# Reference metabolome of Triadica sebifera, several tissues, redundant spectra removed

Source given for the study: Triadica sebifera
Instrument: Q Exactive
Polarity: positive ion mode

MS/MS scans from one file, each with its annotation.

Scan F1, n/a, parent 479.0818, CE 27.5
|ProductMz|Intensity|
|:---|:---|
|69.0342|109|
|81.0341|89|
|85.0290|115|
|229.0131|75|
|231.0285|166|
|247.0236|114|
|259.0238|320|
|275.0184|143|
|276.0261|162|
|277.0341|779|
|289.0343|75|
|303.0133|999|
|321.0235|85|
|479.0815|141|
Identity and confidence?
Ion formula C21H19O13+; adduct and structure open. Class: Tannins. Estimated probability 1.00.
Assigned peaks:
  479.0815: C21H19O13+ precursor
  321.0235: C14H9O9+ loss of C7H10O4
  289.0343: C14H9O7+ loss of C7H10O6
  277.0341: C13H9O7+
  276.0261: C13H8O7+•
  275.0184: C13H7O7+
  259.0238: C13H7O6+
  247.0236: C12H7O6+
  231.0285: C12H7O5+
  85.0290: C4H5O2+
  81.0341: C5H5O+
  69.0342: C4H5O+

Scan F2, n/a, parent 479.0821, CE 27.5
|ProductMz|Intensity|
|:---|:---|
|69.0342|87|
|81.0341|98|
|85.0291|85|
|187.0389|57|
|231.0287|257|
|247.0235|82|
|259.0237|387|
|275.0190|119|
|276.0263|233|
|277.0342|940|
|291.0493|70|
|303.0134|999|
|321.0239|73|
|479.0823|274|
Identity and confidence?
Ion formula C21H19O13+; adduct and structure open. Class: Tannins. Estimated probability 1.00.
Assigned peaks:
  479.0823: C21H19O13+ precursor
  321.0239: C14H9O9+ loss of C7H10O4
  291.0493: C14H11O7+ loss of C7H8O6
  277.0342: C13H9O7+
  276.0263: C13H8O7+•
  275.0190: C13H7O7+
  259.0237: C13H7O6+
  247.0235: C12H7O6+
  231.0287: C12H7O5+
  187.0389: C11H7O3+
  85.0291: C4H5O2+
  81.0341: C5H5O+
  69.0342: C4H5O+

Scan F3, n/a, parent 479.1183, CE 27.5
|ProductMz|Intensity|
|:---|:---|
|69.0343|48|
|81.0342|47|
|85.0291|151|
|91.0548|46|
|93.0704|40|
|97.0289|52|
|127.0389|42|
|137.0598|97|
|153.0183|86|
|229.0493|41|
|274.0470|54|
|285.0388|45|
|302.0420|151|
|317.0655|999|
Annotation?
Formula C22H22O12, ion [M+H]+. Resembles Isorhamnetin-3-O-glucoside (COc1cc(-c2oc3cc(O)cc(O)c3c(=O)c2OC2OC(CO)C(O)C(O)C2O)ccc1O) but not peak for peak; possibly an isomer. Class: Flavonoids.
Assigned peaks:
  317.0655: C16H13O7+ loss of C6H10O5
  302.0420: C15H10O7+•
  285.0388: C15H9O6+ loss of C7H14O6
  229.0493: C13H9O4+
  153.0183: C7H5O4+
  127.0389: C6H7O3+
  97.0289: C5H5O2+
  85.0291: C4H5O2+
  81.0342: C5H5O+
  69.0343: C4H5O+
